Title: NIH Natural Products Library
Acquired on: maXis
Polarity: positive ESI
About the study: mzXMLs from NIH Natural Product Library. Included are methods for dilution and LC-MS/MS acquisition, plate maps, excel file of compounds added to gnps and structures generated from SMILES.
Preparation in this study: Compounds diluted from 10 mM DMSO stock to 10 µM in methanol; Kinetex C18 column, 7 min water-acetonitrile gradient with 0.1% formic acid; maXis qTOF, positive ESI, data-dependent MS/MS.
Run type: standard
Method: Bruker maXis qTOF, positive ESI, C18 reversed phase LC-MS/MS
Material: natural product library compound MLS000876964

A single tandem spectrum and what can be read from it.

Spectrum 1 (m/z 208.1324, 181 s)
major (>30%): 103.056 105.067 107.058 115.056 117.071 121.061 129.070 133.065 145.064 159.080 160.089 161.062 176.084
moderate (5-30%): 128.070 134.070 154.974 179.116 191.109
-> Ion formula C12H18NO2+; adduct and structure open. Estimated probability 1.00.
Peaks:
- 103.056 = C8H7+
- 115.056 = C9H7+
- 117.071 = C9H9+
- 128.070 = C6H10NO2+
- 129.070 = C10H9+
- 133.065 = C9H9O+
- 145.064 = C10H9O+
- 159.080 = C11H11O+
- 191.109 = C12H15O2+
